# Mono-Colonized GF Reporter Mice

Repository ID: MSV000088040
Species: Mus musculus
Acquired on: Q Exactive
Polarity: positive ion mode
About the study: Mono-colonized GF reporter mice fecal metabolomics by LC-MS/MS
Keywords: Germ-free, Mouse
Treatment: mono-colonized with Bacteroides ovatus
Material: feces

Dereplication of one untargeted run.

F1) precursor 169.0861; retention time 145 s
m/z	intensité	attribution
169.0862	7	precursor
153.0912	4
152.0711	1
151.0756	2	C9H11O2+ (loss of H2O)
151.0392	6
146.0302	2
142.1468	1
141.0915	3	C8H13O2+ (loss of CO)
128.0710	2
128.0196	1
127.0757	5	C7H11O2+ (loss of C2H2O)
126.0552	1
125.1076	4
125.0964	16	C8H13O+ (loss of CO2)
124.1124	2
124.0840	3
123.0807	33
111.0806	23	C7H11O+ (loss of C2H2O2)
111.0443	15	C6H7O2+ (loss of C3H6O)
110.0684	7
110.0603	1
109.1014	2
109.0650	100	C7H9O+ (loss of C2H4O2)
107.0857	6	C8H11+ (loss of CH2O3)
100.1122	3
99.0806	2
95.0856	3	C7H11+ (loss of C2H2O3)
93.0700	7	C7H9+ (loss of C2H4O3)
88.9527	1
83.0857	5
82.0734	2
81.0701	38	C6H9+ (loss of C3H4O3)
79.0545	6	C6H7+ (loss of C3H6O3)
69.0702	4	C5H9+
55.0547	4
Assignment: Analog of 4-hydroxy-3-methylbenzoic acid (Cc1cc(C(=O)O)ccc1O); mass difference +16.0313, +CH4. (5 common, 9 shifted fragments) So [M+H]+ of C9H12O3. The link is tentative.

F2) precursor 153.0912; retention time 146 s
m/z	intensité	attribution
153.0912	16	precursor
149.9616	4
137.0965	5
136.0761	2
135.0807	4
131.9746	11
130.0173	9
126.0552	6
125.0965	6	C8H13O+ (loss of CO)
125.0600	4	C7H9O2+ (loss of C2H4)
113.9639	32
112.0839	8
112.0065	2
111.0806	100	C7H11O+ (loss of C2H2O)
111.0442	5	C6H7O2+ (loss of C3H6)
110.0603	3
109.1013	13	C8H13+ (loss of CO2)
109.0649	5	C7H9O+ (loss of C2H4O)
108.0445	4
107.0856	10	C8H11+ (loss of CH2O2)
107.0009	3
102.0220	7
97.0649	12	C6H9O+ (loss of C3H4O)
95.0856	17	C7H11+ (loss of C2H2O2)
95.0492	8	C6H7O+ (loss of C3H6O)
94.0733	5
93.0700	74	C7H9+ (loss of C2H4O2)
91.0542	6	C7H7+ (loss of C2H6O2)
90.9477	4
83.0857	3
81.0700	3
79.0544	3
72.9374	13
67.0545	5	C5H7+ (loss of C4H6O2)
55.0548	2
51.9405	2
Assignment: Ion formula C9H13O2+; adduct and structure open. (p = 0.99)

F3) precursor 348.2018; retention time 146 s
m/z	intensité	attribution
313.1645	6	C16H25O6+ (loss of H2O + NH3)
227.1274	5	C12H19O4+
187.0973	6	C9H15O4+
185.0812	11	C9H13O4+
170.0892	6
169.0861	100	C9H13O3+
167.1068	6	C10H15O2+
153.0914	9	C9H13O2+
147.0656	7	C6H11O4+
141.0913	14	C8H13O2+
139.0756	9	C8H11O2+
129.0550	14	C6H9O3+
127.0757	9	C7H11O2+
127.0393	7	C6H7O3+
125.0600	10	C7H9O2+
123.0808	18
121.1014	10	C9H13+
115.0756	20	C6H11O2+
114.0664	26
113.0598	11	C6H9O2+
111.0805	6	C7H11O+
111.0444	18	C6H7O2+
110.0685	7
109.1013	7	C8H13+
109.0650	58	C7H9O+
101.0600	32	C5H9O2+
99.0441	6	C5H7O2+
97.0649	23	C6H9O+
95.0857	8	C7H11+
95.0491	7	C6H7O+
93.0699	8	C7H9+
88.0758	6
86.0965	8
84.0809	9
74.0967	26
70.0655	10
Assignment: Ion formula C16H30NO7+; adduct and structure open. (p = 0.94)

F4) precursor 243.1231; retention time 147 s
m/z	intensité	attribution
207.1018	4
197.1293	5
185.0811	12	C9H13O4+ (loss of C3H6O)
179.1072	6	C11H15O2+ (loss of CH2O2 + H2O)
169.0862	5	C9H13O3+ (loss of C3H6O2)
168.0740	3
167.0704	38	C9H11O3+ (loss of C3H8O2)
165.0912	8	C10H13O2+ (loss of C2H6O3)
139.0760	6	C8H11O2+
137.0965	7	C9H13O+
135.0444	4
132.1024	5
129.0664	3
125.0599	17	C7H9O2+
123.0806	18
121.1016	6	C9H13+
121.0653	3
115.0755	36	C6H11O2+
111.0806	3
111.0441	9	C6H7O2+
109.1015	6	C8H13+
109.0649	14	C7H9O+
101.0598	9	C5H9O2+
99.0443	6	C5H7O2+
98.0683	7
97.0648	100	C6H9O+
86.0965	17
84.0447	6
83.0494	4
81.0702	6	C6H9+
79.0545	6	C6H7+
74.0967	14
69.0702	14	C5H9+
59.0497	4
57.0341	4	C3H5O+
55.0548	7	C4H7+
Assignment: Level 4: C12H19O5+.

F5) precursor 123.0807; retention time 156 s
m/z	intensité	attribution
123.0807	100
118.0351	2
112.0395	1
105.0700	3	C8H9+ (loss of H2O)
100.0245	7
97.0649	2	C6H9O+ (loss of C2H2)
97.0285	1
96.0889	1
96.0809	1
96.0444	4
95.0856	9	C7H11+ (loss of CO)
95.0492	2	C6H7O+ (loss of C2H4)
90.0197	1
88.0233	14
83.0605	1
82.0734	1
82.0139	1
81.0701	8	C6H9+ (loss of C2H2O)
80.0496	1
79.0545	3	C6H7+ (loss of C2H4O)
79.0181	24	C5H3O+ (loss of C3H8)
70.0129	3
68.8880	1
67.0546	6	C5H7+ (loss of C3H4O)
56.9653	6
55.0548	1
50.0284	1
Assignment: Ion C8H11O+, likely [M+H]+ of C8H10O; structure open. (p = 0.96)

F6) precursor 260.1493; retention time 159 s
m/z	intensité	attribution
243.1226	37	C12H19O5+ (loss of NH3)
225.1122	87	C12H17O4+ (loss of H2O + NH3)
207.1020	50	C12H15O3+ (loss of 2 H2O + NH3)
197.1180	18	C11H17O3+ (loss of CH5NO2)
185.0812	40	C9H13O4+ (loss of C3H9NO)
183.1019	58	C10H15O3+ (loss of C2H7NO2)
179.1070	92	C11H15O2+ (loss of CH7NO3)
169.0861	63	C9H13O3+ (loss of C3H9NO2)
167.0704	25	C9H11O3+ (loss of C3H11NO2)
165.0913	17	C10H13O2+ (loss of C2H9NO3)
161.0962	24	C11H13O+ (loss of CH9NO4)
153.0548	19
141.0914	18	C8H13O2+
139.0758	21	C8H11O2+
137.0965	64	C9H13O+
135.0443	20	C8H7O2+
127.0758	14	C7H11O2+
125.0601	30	C7H9O2+
123.0807	50
121.1015	17	C9H13+
121.0651	13	C8H9O+
115.0757	47	C6H11O2+
113.0599	17	C6H9O2+
111.0806	26	C7H11O+
111.0443	33	C6H7O2+
109.1014	38	C8H13+
109.0650	100	C7H9O+
107.0857	22	C8H11+
101.0599	38	C5H9O2+
99.0805	12	C6H11O+
99.0441	19	C5H7O2+
97.0649	98	C6H9O+
95.0856	32	C7H11+
85.0285	92	C4H5O2+
81.0701	18	C6H9+
59.0496	17	C3H7O+
Assignment: acylcarnitine; CAR 5:1;O; C12H21NO5; [M+H]+.

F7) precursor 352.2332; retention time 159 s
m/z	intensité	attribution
352.2325	15	precursor
335.1486	9
266.1440	11
265.1410	87
247.1307	15
209.0789	63
150.0914	9	C9H12NO+
141.0914	12	C8H13O2+
139.0759	9	C8H11O2+
137.0964	15	C9H13O+
132.0740	11
131.0707	52	C6H11O3+
125.0600	13	C7H9O2+
125.0212	11
123.0807	37
121.1012	10	C9H13+
115.0756	14	C6H11O2+
113.0599	31	C6H9O2+
111.0807	29	C7H11O+
109.0650	14	C7H9O+
101.0598	43	C5H9O2+
99.0805	9	C6H11O+
99.0441	50	C5H7O2+
97.0649	100	C6H9O+
96.0892	8
95.0856	43	C7H11+
93.0699	12	C7H9+
85.0649	16	C5H9O+
73.0651	10	C4H9O+
71.0494	14	C4H7O+
70.0655	10
69.0702	13	C5H9+
67.0546	11	C5H7+
59.0496	15	C3H7O+
57.0339	9	C3H5O+
55.0548	24	C4H7+
Assignment: Ion C16H34NO7+, likely [M+NH4]+ of C16H30O7; structure open. Class: Organooxygen compounds. (p = 0.92)

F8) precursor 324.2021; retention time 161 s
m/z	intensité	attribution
265.1051	7
255.1595	7
237.1098	7
179.1072	8	C11H15O2+
141.0915	6	C8H13O2+
137.0965	20	C9H13O+
131.0706	63	C6H11O3+
123.0807	29
123.0419	6
121.1016	8	C9H13+
119.0857	6	C9H11+
115.0755	21	C6H11O2+
113.0600	26	C6H9O2+
111.0806	17	C7H11O+
109.0648	6	C7H9O+
102.0632	6
101.0599	40	C5H9O2+
99.0807	9	C6H11O+
99.0442	17	C5H7O2+
98.0682	7
97.0649	100	C6H9O+
95.0856	75	C7H11+
93.0701	6	C7H9+
91.8892	6
86.0966	6
85.0286	10	C4H5O2+
84.0809	7
83.0492	7	C5H7O+
79.0544	9	C6H7+
73.0651	5	C4H9O+
71.0495	11	C4H7O+
69.0703	20	C5H9+
67.0546	6	C5H7+
59.0496	18	C3H7O+
57.0340	12	C3H5O+
55.0548	17	C4H7+
Assignment: Ion C14H30NO7+, likely [M+NH4]+ of C14H26O7; structure open. (p = 0.91)

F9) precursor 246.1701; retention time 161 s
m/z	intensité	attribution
229.1434	4
212.1366	15
211.1332	97	C12H19O3+ (loss of H2O + NH3)
194.1261	5
193.1228	38	C12H17O2+ (loss of 2 H2O + NH3)
183.1018	4
175.1119	16	C12H15O+ (loss of H9NO3)
171.1017	3
169.1225	11	C10H17O2+ (loss of C2H7NO2)
169.0861	17	C9H13O3+ (loss of C3H11NO)
165.1275	7	C11H17O+ (loss of CH7NO3)
153.0913	4
152.1152	8
151.1119	67	C10H15O+ (loss of C2H9NO3)
149.1327	3
148.1204	12
147.1171	100	C11H15+ (loss of CH9NO4)
133.1014	3
125.0964	5	C8H13O+
124.0875	4
123.1170	8	C9H15+
123.0807	10
121.1015	3
119.0858	20	C9H11+
115.0756	3
113.0598	25	C6H9O2+
111.0806	7	C7H11O+
109.1014	5	C8H13+
109.0650	9	C7H9O+
107.0857	7	C8H11+
102.0632	5
101.0598	86	C5H9O2+
99.0441	4	C5H7O2+
97.0649	4
69.0702	3
59.0496	10	C3H7O+
Assignment: Ion formula C12H24NO4+; adduct and structure open. (p = 1.00)

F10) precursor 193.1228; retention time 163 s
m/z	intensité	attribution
193.1229	26	precursor
175.1118	24	C12H15O+ (loss of H2O)
170.9734	14
157.1014	12	C12H13+ (loss of 2 H2O)
153.0912	10	C9H13O2+ (loss of C3H4)
152.1155	16
151.1120	100	C10H15O+ (loss of C2H2O)
151.0754	7	C9H11O2+ (loss of C3H6)
149.0966	10	C10H13O+ (loss of C2H4O)
149.0599	13	C9H9O2+ (loss of C3H8)
148.1205	8
147.1171	76	C11H15+ (loss of CH2O2)
147.0811	8	C10H11O+ (loss of C2H6O)
137.0965	19	C9H13O+ (loss of C3H4O)
137.0600	10	C8H9O2+ (loss of C4H8)
135.1171	15	C10H15+ (loss of C2H2O2)
135.0808	22	C9H11O+ (loss of C3H6O)
135.0443	37	C8H7O2+ (loss of C4H10)
133.1016	24	C10H13+ (loss of C2H4O2)
129.0204	8
123.1170	21	C9H15+ (loss of C3H2O2)
123.0807	18
121.1015	11	C9H13+ (loss of C3H4O2)
119.0858	35	C9H11+ (loss of C3H6O2)
119.0494	27	C8H7O+ (loss of C4H10O)
111.0808	7	C7H11O+ (loss of C5H6O)
109.1013	16	C8H13+ (loss of C4H4O2)
109.0650	15	C7H9O+ (loss of C5H8O)
107.0857	30	C8H11+ (loss of C4H6O2)
105.0701	15	C8H9+ (loss of C4H8O2)
95.0857	7	C7H11+ (loss of C5H6O2)
93.0700	13	C7H9+
91.0543	8	C7H7+
89.0597	38
87.0442	11	C4H7O2+
58.0656	9
Assignment: Ion formula C12H17O2+; adduct and structure open. (p = 1.00)

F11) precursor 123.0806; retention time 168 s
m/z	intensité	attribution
123.0807	100
118.0355	1
116.8391	1
112.0395	1
108.0571	1
105.0700	2	C8H9+ (loss of H2O)
101.0252	1
100.0244	6
97.0648	2	C6H9O+ (loss of C2H2)
97.0283	1
96.0808	1
96.0443	3
95.0856	9	C7H11+ (loss of CO)
95.0492	1	C6H7O+ (loss of C2H4)
93.0699	1	C7H9+ (loss of CH2O)
88.0232	12
83.0605	1
82.0140	1
81.0700	5	C6H9+ (loss of C2H2O)
81.0145	1
79.0544	1	C6H7+ (loss of C2H4O)
79.0181	18	C5H3O+ (loss of C3H8)
70.0129	4
69.0338	2	C4H5O+ (loss of C4H6)
67.0546	5	C5H7+ (loss of C3H4O)
56.9653	6
Assignment: Ion C8H11O+, likely [M+H]+ of C8H10O; structure open. (p = 0.96)

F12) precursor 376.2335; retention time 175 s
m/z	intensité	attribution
183.1022	41	C10H15O3+
181.0864	10	C10H13O3+
179.1068	11	C11H15O2+
169.0860	43	C9H13O3+
161.0964	11	C11H13O+
157.0858	15	C8H13O3+
155.0705	10	C8H11O3+
153.0912	10	C9H13O2+
143.0707	17	C7H11O3+
141.0915	24	C8H13O2+
139.1120	12	C9H15O+
139.0757	34	C8H11O2+
137.0964	27	C9H13O+
127.0755	13	C7H11O2+
125.0966	11	C8H13O+
125.0602	34	C7H9O2+
123.0806	90
121.1013	21	C9H13+
115.0757	35	C6H11O2+
113.0598	23	C6H9O2+
111.0806	30	C7H11O+
111.0443	32	C6H7O2+
109.1014	14	C8H13+
109.0651	46	C7H9O+
107.0856	13	C8H11+
105.0700	10	C8H9+
101.0598	55	C5H9O2+
99.0806	17	C6H11O+
99.0441	66	C5H7O2+
97.0649	100	C6H9O+
95.0856	24	C7H11+
95.0491	18	C6H7O+
93.0700	14	C7H9+
81.0701	16	C6H9+
74.0967	43
59.0496	12	C3H7O+
Assignment: Ion formula C18H34NO7+; adduct and structure open. (p = 0.98)

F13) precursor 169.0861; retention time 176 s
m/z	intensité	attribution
169.0862	9	precursor
152.0709	2
151.1122	2
151.0757	2
146.0303	6
142.1467	3
141.0915	3
140.1313	5
128.0708	3
128.0196	4
127.0757	6	C7H11O2+ (loss of C2H2O)
126.1280	3
126.0553	3
125.1077	11
125.0963	3
124.1125	6
124.0842	4
123.1171	3
123.0807	50
118.0352	3
111.0806	5	C7H11O+ (loss of C2H2O2)
111.0443	18	C6H7O2+ (loss of C3H6O)
110.0684	8
109.1014	3
109.0650	100	C7H9O+ (loss of C2H4O2)
107.0856	4
100.1122	8
97.0650	2
95.0856	3
95.0492	2
84.9599	2
82.0736	3
81.0701	41	C6H9+ (loss of C3H4O3)
79.0545	6	C6H7+ (loss of C3H6O3)
69.0702	2
67.0546	3
Assignment: Ion formula C9H13O3+; adduct and structure open. (p = 1.00)

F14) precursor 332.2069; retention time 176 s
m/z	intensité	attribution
315.1815	6	C16H27O6+ (loss of NH3)
297.1699	7	C16H25O5+ (loss of H2O + NH3)
279.1597	6	C16H23O4+ (loss of 2 H2O + NH3)
251.1648	5	C15H23O3+ (loss of CH7NO3)
181.0864	5	C10H13O3+
171.1017	7	C9H15O3+
170.0894	10
169.0861	100	C9H13O3+
167.1069	5	C10H15O2+
157.0862	4	C8H13O3+
153.0912	10	C9H13O2+
141.0913	6	C8H13O2+
139.0756	8	C8H11O2+
137.0964	9	C9H13O+
127.0755	7	C7H11O2+
125.0965	10	C8H13O+
125.0602	7	C7H9O2+
123.0807	23
121.1014	8	C9H13+
115.0756	28	C6H11O2+
113.0599	36	C6H9O2+
111.0806	20	C7H11O+
111.0442	8	C6H7O2+
109.0650	41	C7H9O+
107.0857	6	C8H11+
101.0599	23	C5H9O2+
99.0806	5	C6H11O+
99.0442	22	C5H7O2+
97.0649	32	C6H9O+
95.0856	8	C7H11+
95.0492	6	C6H7O+
93.0700	8	C7H9+
85.0286	9	C4H5O2+
83.0494	6	C5H7O+
81.0701	5	C6H9+
74.0968	7
Assignment: Ion formula C16H30NO6+; adduct and structure open. (p = 0.93)

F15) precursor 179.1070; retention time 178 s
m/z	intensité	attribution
179.1070	61	precursor
174.9855	8
163.1332	7
163.0757	5	C10H11O2+ (loss of CH4)
161.0965	9	C11H13O+ (loss of H2O)
157.9740	6
155.9758	4
139.9638	6
139.0757	7	C8H11O2+ (loss of C3H4)
138.1001	9
137.0965	78	C9H13O+ (loss of C2H2O)
137.0604	5	C8H9O2+ (loss of C3H6)
136.0889	13	C9H12O+•
135.1174	14	C10H15+ (loss of CO2)
135.0811	12	C9H11O+ (loss of C2H4O)
133.1019	13	C10H13+ (loss of CH2O2)
133.0653	4	C9H9O+ (loss of C2H6O)
129.9796	13
123.0807	100
121.1016	21	C9H13+ (loss of C2H2O2)
121.0652	25	C8H9O+ (loss of C3H6O)
119.0860	10	C9H11+ (loss of C2H4O2)
111.9686	38
111.0806	8	C7H11O+ (loss of C4H4O)
111.0448	5	C6H7O2+ (loss of C5H8)
107.0858	6	C8H11+ (loss of C3H4O2)
107.0706	6
105.0702	10	C8H9+ (loss of C3H6O2)
99.0443	5	C5H7O2+ (loss of C6H8)
95.0858	11	C7H11+ (loss of C4H4O2)
93.0700	16	C7H9+ (loss of C4H6O2)
91.8893	4
89.0598	17
81.0702	6	C6H9+ (loss of C5H6O2)
73.0288	13	C3H5O2+
69.0340	4	C4H5O+
Assignment: Ion formula C11H15O2+; adduct and structure open. (p = 1.00).
Possible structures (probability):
  0.06 CC1=CC(=O)CC(C)(C)C1=CC=O as [M+H]+
  0.04 Loliolide, CC1(C)CC(O)CC2(C)OC(=O)C=C12 as [M+H-H2O]+
  0.90 none of these

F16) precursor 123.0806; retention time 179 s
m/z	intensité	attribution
123.0807	100
118.8479	1
118.0352	1
112.0394	2
108.0572	1
107.0494	1
105.0700	1	C8H9+ (loss of H2O)
101.0251	1
100.0244	4
97.0650	1	C6H9O+ (loss of C2H2)
97.0283	1
96.0809	1
96.0443	2
95.0856	8	C7H11+ (loss of CO)
95.0491	2	C6H7O+ (loss of C2H4)
93.0699	1	C7H9+ (loss of CH2O)
91.8885	1
88.0232	14
84.0445	1
83.0605	2
82.0734	1
82.0140	1
81.0700	10	C6H9+ (loss of C2H2O)
80.0495	1
79.0544	2	C6H7+ (loss of C2H4O)
79.0180	24	C5H3O+ (loss of C3H8)
70.0129	5
68.0497	1
67.0546	5	C5H7+ (loss of C3H4O)
56.9653	6
55.0547	1	C4H7+ (loss of C4H4O)
Assignment: Ion C8H11O+, likely [M+H]+ of C8H10O; structure open. (p = 0.96)

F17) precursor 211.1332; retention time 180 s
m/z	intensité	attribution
211.1332	17	precursor
193.1230	56	C12H17O2+ (loss of H2O)
177.0912	16	C11H13O2+ (loss of CH6O)
175.1120	55	C12H15O+ (loss of 2 H2O)
165.1279	15	C11H17O+ (loss of CH2O2)
165.0914	11	C10H13O2+ (loss of C2H6O)
153.0912	26	C9H13O2+ (loss of C3H6O)
153.0549	19	C8H9O3+ (loss of C4H10)
151.1119	44	C10H15O+ (loss of C2H4O2)
151.0755	10	C9H11O2+ (loss of C3H8O)
147.1172	36	C11H15+ (loss of CH2O2 + H2O)
139.0756	11	C8H11O2+ (loss of C4H8O)
137.0966	17	C9H13O+ (loss of C3H6O2)
137.0601	11	C8H9O2+ (loss of C4H10O)
135.0807	100	C9H11O+ (loss of C3H8O2)
133.1016	11	C10H13+ (loss of C2H6O3)
125.0964	13	C8H13O+ (loss of C4H6O2)
123.1171	25	C9H15+ (loss of C3H4O3)
123.0806	34
121.1015	23	C9H13+ (loss of C3H6O3)
119.0857	20	C9H11+ (loss of C3H8O3)
115.0755	27	C6H11O2+ (loss of C6H8O)
111.0807	21	C7H11O+
111.0443	14	C6H7O2+
109.1014	24	C8H13+
109.0650	60	C7H9O+
107.0857	77	C8H11+
97.0649	33	C6H9O+
95.0856	39	C7H11+
93.0699	20	C7H9+
88.0758	16
85.0649	23	C5H9O+
83.0857	10	C6H11+
81.0701	18	C6H9+
69.0338	12	C4H5O+
67.0546	10	C5H7+
Assignment: Ion formula C12H19O3+; adduct and structure open. (p = 1.00)

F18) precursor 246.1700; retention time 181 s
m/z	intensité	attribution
230.1469	3
229.1436	21	C12H21O4+ (loss of NH3)
212.1366	6
211.1333	38	C12H19O3+ (loss of H2O + NH3)
194.1262	14
193.1229	100	C12H17O2+ (loss of 2 H2O + NH3)
184.1417	4
183.1384	28	C11H19O2+ (loss of CH5NO2)
176.1153	4
175.1121	27	C12H15O+ (loss of H9NO3)
171.1018	8	C9H15O3+ (loss of C3H9NO)
169.0862	8	C9H13O3+ (loss of C3H11NO)
166.1310	4
165.1276	27	C11H17O+ (loss of CH7NO3)
155.1070	3
151.1121	5	C10H15O+ (loss of C2H9NO3)
147.1172	10	C11H15+ (loss of CH9NO4)
143.1070	8	C8H15O2+
141.1279	3
136.0842	6
135.0808	60	C9H11O+
127.0757	3
125.0964	11	C8H13O+
124.1205	5
123.1171	39	C9H15+
123.0807	9
113.0600	4
110.0683	3
109.1014	5	C8H13+
109.0650	36	C7H9O+
107.0857	30	C8H11+
95.0856	5	C7H11+
85.0649	14	C5H9O+
83.0857	6	C6H11+
81.0700	4
59.0496	4
Assignment: Ion formula C12H24NO4+; adduct and structure open. (p = 1.00)
